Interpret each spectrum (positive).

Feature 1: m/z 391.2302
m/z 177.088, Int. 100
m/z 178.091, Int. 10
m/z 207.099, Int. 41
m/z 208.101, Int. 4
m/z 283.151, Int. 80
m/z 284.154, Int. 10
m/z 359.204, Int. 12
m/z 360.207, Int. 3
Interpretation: Best structure, with high confidence: Hexa(methoxymethyl)melamine, COCN(COC)c1nc(N(COC)COC)nc(N(COC)COC)n1 (C15H30N6O6, [M+H]+). Class: Organonitrogen compounds. Confidence 0.96. tR 6.6 min.
Fragment ions: 359.204 C14H27N6O5+
Structure candidates for C15H30N6O6 [M+H]+, most likely first: Hexa(methoxymethyl)melamine, COCN(COC)c1nc(N(COC)COC)nc(N(COC)COC)n1: 96%; other: 4%

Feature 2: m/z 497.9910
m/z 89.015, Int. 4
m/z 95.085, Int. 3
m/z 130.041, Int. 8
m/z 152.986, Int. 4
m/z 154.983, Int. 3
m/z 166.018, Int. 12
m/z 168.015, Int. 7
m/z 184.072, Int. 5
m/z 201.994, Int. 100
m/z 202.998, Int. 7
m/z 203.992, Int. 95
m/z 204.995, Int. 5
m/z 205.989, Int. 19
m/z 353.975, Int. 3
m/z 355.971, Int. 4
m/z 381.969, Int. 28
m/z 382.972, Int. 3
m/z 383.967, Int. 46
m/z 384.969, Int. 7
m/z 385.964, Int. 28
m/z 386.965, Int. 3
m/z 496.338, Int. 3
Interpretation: Unassigned. tR 9.7 min.

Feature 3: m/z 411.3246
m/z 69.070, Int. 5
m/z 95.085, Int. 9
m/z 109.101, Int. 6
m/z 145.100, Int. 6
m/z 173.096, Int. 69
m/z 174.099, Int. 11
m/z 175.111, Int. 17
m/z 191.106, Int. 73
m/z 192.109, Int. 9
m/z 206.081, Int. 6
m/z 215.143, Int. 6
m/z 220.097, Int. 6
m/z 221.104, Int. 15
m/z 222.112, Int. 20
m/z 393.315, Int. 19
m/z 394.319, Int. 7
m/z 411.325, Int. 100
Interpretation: Ion formula C28H43O2+; adduct and structure open. Class: Steroids and steroid derivatives. Confidence 1.00. tR 15.1 min.
Fragment ions: 411.325 precursor; 393.315 C28H41O+; 215.143 C15H19O+; 191.106 C12H15O2+; 175.111 C12H15O+; 173.096 C12H13O+; 145.100 C11H13+; 109.101 C8H13+; 95.085 C7H11+; 69.070 C5H9+

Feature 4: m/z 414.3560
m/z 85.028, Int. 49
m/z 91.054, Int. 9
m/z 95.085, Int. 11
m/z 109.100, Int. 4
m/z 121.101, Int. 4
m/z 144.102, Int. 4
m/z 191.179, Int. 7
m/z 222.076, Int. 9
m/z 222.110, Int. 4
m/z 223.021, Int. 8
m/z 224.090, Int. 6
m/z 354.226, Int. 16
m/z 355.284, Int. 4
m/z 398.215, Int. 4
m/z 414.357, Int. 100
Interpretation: [M+H]+ of CAR 17:0, C24H47NO4 (rule-based lipid annotation). tR 11.8 min.
Fragment ions: 414.357 precursor; 355.284 C21H39O4+; 144.102 C7H14NO2+; 109.100 C8H13+; 95.085 C7H11+; 91.054 C7H7+; 85.028 C4H5O2+

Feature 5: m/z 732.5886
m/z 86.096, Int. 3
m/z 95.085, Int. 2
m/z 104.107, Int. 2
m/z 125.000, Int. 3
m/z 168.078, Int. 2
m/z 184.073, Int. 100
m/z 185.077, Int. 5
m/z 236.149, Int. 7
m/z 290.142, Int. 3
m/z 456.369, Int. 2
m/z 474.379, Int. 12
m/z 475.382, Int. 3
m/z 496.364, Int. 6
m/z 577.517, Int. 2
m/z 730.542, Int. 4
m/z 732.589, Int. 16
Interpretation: Lipid: PC O-33:1 (C41H82NO7P, [M+H]+). tR 18.3 min.
Fragment ions: 732.589 precursor; 184.073 C5H15NO4P+

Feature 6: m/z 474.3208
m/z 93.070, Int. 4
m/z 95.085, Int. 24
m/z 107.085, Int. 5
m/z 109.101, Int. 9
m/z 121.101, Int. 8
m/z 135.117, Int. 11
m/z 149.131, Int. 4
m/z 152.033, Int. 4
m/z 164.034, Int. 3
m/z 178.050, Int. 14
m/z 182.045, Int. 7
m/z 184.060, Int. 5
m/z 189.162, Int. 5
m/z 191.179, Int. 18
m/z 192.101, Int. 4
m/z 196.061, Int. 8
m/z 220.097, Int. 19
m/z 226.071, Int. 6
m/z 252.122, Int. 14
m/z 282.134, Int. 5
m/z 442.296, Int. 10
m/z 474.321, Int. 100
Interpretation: C28H44NO5+; most likely C28H43NO5 as [M+H]+. No structure assigned. Class: Prenol lipids. Confidence 0.94. tR 17.4 min.
Fragment ions: 474.321 precursor; 442.296 C27H40NO4+; 282.134 C14H20NO5+; 252.122 C13H18NO4+; 226.071 C10H12NO5+; 220.097 C12H14NO3+; 196.061 C9H10NO4+; 192.101 C11H14NO2+; 189.162 C14H21+; 184.060 C8H10NO4+; 182.045 C8H8NO4+; 178.050 C9H8NO3+; 164.034 C8H6NO3+; 152.033 C7H6NO3+; 149.131 C11H17+; 109.101 C8H13+; 107.085 C8H11+; 95.085 C7H11+; 93.070 C7H9+

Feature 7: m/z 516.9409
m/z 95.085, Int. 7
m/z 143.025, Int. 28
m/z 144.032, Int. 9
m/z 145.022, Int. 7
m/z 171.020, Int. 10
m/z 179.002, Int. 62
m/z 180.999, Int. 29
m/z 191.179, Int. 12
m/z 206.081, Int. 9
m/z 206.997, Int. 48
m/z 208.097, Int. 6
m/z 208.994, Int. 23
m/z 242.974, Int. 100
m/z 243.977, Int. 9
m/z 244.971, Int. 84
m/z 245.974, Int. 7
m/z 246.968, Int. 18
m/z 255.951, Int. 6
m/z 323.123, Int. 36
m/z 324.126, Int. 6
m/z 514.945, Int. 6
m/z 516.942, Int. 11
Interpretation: Unassigned. tR 12.9 min.

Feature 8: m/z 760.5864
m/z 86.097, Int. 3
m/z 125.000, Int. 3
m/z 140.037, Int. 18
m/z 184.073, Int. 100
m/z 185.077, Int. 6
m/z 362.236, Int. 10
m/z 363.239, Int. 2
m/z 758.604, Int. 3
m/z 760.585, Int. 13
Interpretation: phosphatidylcholine; PC 34:1; C42H82NO8P; [M+H]+. tR 21.6 min.
Fragment ions: 760.585 precursor; 184.073 C5H15NO4P+

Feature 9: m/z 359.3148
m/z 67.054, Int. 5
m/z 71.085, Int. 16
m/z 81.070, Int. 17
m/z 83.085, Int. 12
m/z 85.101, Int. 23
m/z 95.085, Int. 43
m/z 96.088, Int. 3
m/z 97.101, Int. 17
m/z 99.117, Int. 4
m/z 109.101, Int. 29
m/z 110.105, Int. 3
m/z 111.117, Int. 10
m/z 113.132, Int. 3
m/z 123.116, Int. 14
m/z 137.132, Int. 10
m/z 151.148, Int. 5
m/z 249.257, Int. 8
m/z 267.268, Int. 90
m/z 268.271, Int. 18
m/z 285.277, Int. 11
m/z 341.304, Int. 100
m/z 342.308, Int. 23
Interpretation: [M+H]+ of C21H42O4. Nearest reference: MG 18:0; the fit is partial. The spectrum gives chain length, not branching or attachment site. Compound class: monoacylglycerol. tR 15.6 min.
Fragment ions: 341.304 C21H41O3+; 285.277 C18H37O2+; 267.268 C18H35O+; 249.257 C18H33+; 151.148 C11H19+; 137.132 C10H17+; 123.116 C9H15+; 111.117 C8H15+; 109.101 C8H13+; 99.117 C7H15+; 97.101 C7H13+; 95.085 C7H11+; 85.101 C6H13+; 83.085 C6H11+; 81.070 C6H9+; 71.085 C5H11+; 67.054 C5H7+

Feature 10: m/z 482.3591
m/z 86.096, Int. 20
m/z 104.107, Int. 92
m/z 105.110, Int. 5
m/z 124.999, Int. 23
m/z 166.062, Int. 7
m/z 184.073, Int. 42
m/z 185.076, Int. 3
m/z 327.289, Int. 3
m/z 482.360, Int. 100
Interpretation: C24H52NO6P, seen as [M+H]+: LPC O-16:0. Class: ether lysophosphatidylcholine. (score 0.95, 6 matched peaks). tR 10.2 min.
Fragment ions: 482.360 precursor; 184.073 C5H15NO4P+; 166.062 C5H13NO3P+; 124.999 C2H6O4P+; 104.107 C5H14NO+; 86.096 C5H12N+

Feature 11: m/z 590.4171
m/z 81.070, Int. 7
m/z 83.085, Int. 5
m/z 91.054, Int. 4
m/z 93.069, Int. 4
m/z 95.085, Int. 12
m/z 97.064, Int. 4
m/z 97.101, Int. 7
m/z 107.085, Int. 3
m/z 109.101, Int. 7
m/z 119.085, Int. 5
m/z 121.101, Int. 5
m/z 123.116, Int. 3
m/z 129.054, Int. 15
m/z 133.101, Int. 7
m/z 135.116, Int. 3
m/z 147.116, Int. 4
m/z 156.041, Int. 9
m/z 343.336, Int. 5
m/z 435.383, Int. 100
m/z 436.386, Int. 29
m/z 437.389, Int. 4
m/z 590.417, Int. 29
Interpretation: Ion formula C31H61NO7P+; adduct and structure open. Class: Glycerophospholipids. Confidence 0.96. tR 15.3 min.
Fragment ions: 590.417 precursor; 435.383 C28H51O3+; 343.336 C25H43+; 156.041 C3H11NO4P+; 133.101 C10H13+; 129.054 C6H9O3+; 119.085 C9H11+; 109.101 C8H13+; 97.101 C7H13+; 95.085 C7H11+; 93.069 C7H9+; 83.085 C6H11+; 81.070 C6H9+

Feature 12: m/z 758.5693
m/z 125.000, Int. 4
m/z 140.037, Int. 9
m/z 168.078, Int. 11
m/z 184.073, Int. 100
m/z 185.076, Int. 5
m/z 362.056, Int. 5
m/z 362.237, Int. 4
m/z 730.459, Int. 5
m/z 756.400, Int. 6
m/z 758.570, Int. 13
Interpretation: Lipid: PC 34:2 (C42H80NO8P, [M+H]+). tR 16.5 min.
Fragment ions: 758.570 precursor; 184.073 C5H15NO4P+; 168.078 C5H15NO3P+

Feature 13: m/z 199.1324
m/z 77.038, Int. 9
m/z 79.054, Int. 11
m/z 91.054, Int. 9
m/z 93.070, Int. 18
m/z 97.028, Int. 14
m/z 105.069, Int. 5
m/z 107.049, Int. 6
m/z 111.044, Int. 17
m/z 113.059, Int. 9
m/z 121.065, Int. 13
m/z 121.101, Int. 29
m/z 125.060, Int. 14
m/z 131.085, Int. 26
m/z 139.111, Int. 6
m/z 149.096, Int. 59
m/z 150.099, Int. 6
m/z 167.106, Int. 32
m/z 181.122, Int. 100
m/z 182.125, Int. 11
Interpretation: Ion formula C11H19O3+; adduct and structure open. Confidence 1.00. tR 8.5 min.
Fragment ions: 181.122 C11H17O2+; 167.106 C10H15O2+; 149.096 C10H13O+; 139.111 C9H15O+; 131.085 C10H11+; 125.060 C7H9O2+; 121.065 C8H9O+; 113.059 C6H9O2+; 111.044 C6H7O2+; 107.049 C7H7O+; 105.069 C8H9+; 97.028 C5H5O2+; 93.070 C7H9+; 91.054 C7H7+; 79.054 C6H7+; 77.038 C6H5+

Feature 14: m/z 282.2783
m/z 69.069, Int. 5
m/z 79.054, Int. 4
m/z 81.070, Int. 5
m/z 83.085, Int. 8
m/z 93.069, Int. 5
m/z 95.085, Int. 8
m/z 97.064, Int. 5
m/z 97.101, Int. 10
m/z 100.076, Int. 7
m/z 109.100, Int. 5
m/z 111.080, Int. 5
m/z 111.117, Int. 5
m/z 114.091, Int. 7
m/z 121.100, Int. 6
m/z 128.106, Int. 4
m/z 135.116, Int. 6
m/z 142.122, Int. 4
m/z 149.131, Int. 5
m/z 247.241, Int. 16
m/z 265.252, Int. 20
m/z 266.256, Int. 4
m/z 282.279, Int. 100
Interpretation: C18H35NO, seen as [M+H]+: FA 18:1 amide. tR 14.0 min.
Fragment ions: 282.279 precursor; 265.252 C18H33O+; 247.241 C18H31+; 149.131 C11H17+; 142.122 C8H16NO+; 128.106 C7H14NO+; 114.091 C6H12NO+; 111.117 C8H15+; 111.080 C7H11O+; 109.100 C8H13+; 100.076 C5H10NO+; 97.101 C7H13+; 97.064 C6H9O+; 95.085 C7H11+; 93.069 C7H9+; 83.085 C6H11+; 81.070 C6H9+; 79.054 C6H7+; 69.069 C5H9+

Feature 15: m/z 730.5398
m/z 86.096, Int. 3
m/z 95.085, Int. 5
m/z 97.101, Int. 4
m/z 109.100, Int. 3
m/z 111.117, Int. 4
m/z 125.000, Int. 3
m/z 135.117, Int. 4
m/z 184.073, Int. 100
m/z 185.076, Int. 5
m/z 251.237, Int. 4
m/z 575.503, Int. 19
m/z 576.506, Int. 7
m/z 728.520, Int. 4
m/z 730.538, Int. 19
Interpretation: Level 3: PC 32:2 | C40H76NO8P | [M+H]+. tR 21.8 min.
Fragment ions: 730.538 precursor; 575.503 C37H67O4+; 184.073 C5H15NO4P+; 95.085 C7H11+

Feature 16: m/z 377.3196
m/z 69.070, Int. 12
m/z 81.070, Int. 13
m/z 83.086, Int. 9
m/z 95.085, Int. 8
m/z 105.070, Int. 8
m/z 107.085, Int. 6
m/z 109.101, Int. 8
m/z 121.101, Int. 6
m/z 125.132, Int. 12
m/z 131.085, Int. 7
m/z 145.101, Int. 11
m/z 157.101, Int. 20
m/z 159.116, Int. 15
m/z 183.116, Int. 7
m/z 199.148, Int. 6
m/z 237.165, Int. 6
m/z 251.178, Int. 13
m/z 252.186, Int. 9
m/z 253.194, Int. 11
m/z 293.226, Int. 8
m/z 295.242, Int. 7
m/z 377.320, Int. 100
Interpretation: Ion formula C28H41+; adduct and structure open. Confidence 0.94. tR 17.9 min.
Fragment ions: 377.320 precursor; 295.242 C22H31+; 293.226 C22H29+; 253.194 C19H25+; 251.178 C19H23+; 237.165 C18H21+; 199.148 C15H19+; 183.116 C14H15+; 159.116 C12H15+; 157.101 C12H13+; 145.101 C11H13+; 131.085 C10H11+; 125.132 C9H17+; 109.101 C8H13+; 107.085 C8H11+; 105.070 C8H9+; 95.085 C7H11+; 83.086 C6H11+; 81.070 C6H9+; 69.070 C5H9+
Structure candidates, most likely first: CC(C)C(C)C=CC(C)C1CCC2C3=CC=C4C=CCCC4(C)C3=CCC21C as [M+H]+: 10%; 1alpha-hydroxyvitamin D2, C=C1C(=CC=C2CCCC3(C)C2CCC3C(C)C=CC(C)C(C)C)CC(O)CC1O as [M+H-2H2O]+: 3%; other: 87%

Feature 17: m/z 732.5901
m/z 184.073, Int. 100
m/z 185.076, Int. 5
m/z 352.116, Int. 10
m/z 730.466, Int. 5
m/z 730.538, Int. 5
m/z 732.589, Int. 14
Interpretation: Lipid: PC O-33:1 (C41H82NO7P, [M+H]+). tR 21.7 min.
Fragment ions: 732.589 precursor; 184.073 C5H15NO4P+

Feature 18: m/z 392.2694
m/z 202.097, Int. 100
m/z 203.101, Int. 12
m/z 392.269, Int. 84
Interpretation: Unassigned. tR 7.6 min.

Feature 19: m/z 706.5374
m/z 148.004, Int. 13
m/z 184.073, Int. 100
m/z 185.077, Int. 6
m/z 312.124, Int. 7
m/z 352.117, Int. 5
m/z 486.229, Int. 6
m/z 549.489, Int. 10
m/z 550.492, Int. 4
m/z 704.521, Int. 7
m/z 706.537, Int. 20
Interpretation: Fragments are those of a phosphatidylcholine. Mass fits PC 30:0, C38H76NO8P, as [M+H]+. tR 21.8 min.
Fragment ions: 706.537 precursor; 549.489 C35H65O4+; 184.073 C5H15NO4P+

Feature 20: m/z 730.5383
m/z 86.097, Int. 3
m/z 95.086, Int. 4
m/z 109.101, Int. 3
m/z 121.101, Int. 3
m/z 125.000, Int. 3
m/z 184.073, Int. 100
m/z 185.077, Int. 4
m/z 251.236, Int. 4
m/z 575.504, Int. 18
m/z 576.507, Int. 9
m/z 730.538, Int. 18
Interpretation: PC 32:2, C40H76NO8P, [M+H]+; phosphatidylcholine by its class-specific fragments. Sum composition; the individual chains are not resolved. tR 24.4 min.
Fragment ions: 730.538 precursor; 575.504 C37H67O4+; 184.073 C5H15NO4P+; 95.086 C7H11+

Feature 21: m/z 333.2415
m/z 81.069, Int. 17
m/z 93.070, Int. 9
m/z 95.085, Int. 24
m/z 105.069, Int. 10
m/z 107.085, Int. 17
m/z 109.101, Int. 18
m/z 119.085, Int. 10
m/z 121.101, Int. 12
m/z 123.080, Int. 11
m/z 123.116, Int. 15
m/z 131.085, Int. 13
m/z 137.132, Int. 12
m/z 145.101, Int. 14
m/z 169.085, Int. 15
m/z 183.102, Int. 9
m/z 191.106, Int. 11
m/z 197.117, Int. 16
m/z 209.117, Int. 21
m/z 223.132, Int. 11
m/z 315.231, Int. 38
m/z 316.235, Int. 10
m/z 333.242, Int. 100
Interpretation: Ion formula C21H33O3+; adduct and structure open. Confidence 1.00. tR 11.0 min.
Fragment ions: 333.242 precursor; 315.231 C21H31O2+; 223.132 C13H19O3+; 209.117 C12H17O3+; 197.117 C11H17O3+; 191.106 C12H15O2+; 183.102 C10H15O3+; 169.085 C9H13O3+; 145.101 C11H13+; 137.132 C10H17+; 131.085 C10H11+; 123.116 C9H15+; 123.080 C8H11O+; 119.085 C9H11+; 109.101 C8H13+; 107.085 C8H11+; 105.069 C8H9+; 95.085 C7H11+; 93.070 C7H9+; 81.069 C6H9+

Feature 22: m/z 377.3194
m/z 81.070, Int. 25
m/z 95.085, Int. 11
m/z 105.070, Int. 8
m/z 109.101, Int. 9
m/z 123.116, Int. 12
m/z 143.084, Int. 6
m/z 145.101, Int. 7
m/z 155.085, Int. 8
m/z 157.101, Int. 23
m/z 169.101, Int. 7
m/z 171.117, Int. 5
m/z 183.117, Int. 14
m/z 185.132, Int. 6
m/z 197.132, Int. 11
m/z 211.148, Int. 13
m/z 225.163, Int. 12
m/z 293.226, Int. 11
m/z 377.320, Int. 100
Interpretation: Ion formula C28H41+; adduct and structure open. Confidence 0.98. tR 17.5 min.
Fragment ions: 377.320 precursor; 293.226 C22H29+; 225.163 C17H21+; 211.148 C16H19+; 197.132 C15H17+; 185.132 C14H17+; 183.117 C14H15+; 171.117 C13H15+; 169.101 C13H13+; 157.101 C12H13+; 155.085 C12H11+; 145.101 C11H13+; 143.084 C11H11+; 123.116 C9H15+; 109.101 C8H13+; 105.070 C8H9+; 95.085 C7H11+; 81.070 C6H9+

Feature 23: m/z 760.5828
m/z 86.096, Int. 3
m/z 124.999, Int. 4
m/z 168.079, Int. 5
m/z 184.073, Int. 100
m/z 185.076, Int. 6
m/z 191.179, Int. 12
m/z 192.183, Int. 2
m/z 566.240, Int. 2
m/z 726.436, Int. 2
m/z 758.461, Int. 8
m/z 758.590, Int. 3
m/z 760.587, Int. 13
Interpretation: phosphatidylcholine; PC 34:1; C42H82NO8P; [M+H]+. tR 17.6 min.
Fragment ions: 760.587 precursor; 184.073 C5H15NO4P+; 168.079 C5H15NO3P+

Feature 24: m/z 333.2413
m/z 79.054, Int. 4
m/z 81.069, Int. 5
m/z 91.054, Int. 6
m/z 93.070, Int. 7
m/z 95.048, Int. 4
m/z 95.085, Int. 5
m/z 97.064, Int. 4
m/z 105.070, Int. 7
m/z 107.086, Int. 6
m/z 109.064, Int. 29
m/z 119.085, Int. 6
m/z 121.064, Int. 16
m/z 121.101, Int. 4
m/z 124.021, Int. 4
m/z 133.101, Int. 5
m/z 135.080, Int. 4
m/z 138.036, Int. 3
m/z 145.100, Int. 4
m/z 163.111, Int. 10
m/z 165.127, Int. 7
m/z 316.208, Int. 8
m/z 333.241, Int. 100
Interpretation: C21H33O3+; most likely C21H32O3 as [M+H]+. No structure assigned. Confidence 0.71. tR 13.5 min.
Fragment ions: 333.241 precursor; 165.127 C11H17O+; 163.111 C11H15O+; 145.100 C11H13+; 135.080 C9H11O+; 133.101 C10H13+; 121.064 C8H9O+; 119.085 C9H11+; 109.064 C7H9O+; 107.086 C8H11+; 105.070 C8H9+; 97.064 C6H9O+; 95.085 C7H11+; 95.048 C6H7O+; 93.070 C7H9+; 91.054 C7H7+; 81.069 C6H9+; 79.054 C6H7+

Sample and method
Organism or sample type: Dactylospongia (sponge)
Extract: dichloromethane-methanol (1:1)
Setting: Solomon Islands
Material: frozen sponge tissue
Method: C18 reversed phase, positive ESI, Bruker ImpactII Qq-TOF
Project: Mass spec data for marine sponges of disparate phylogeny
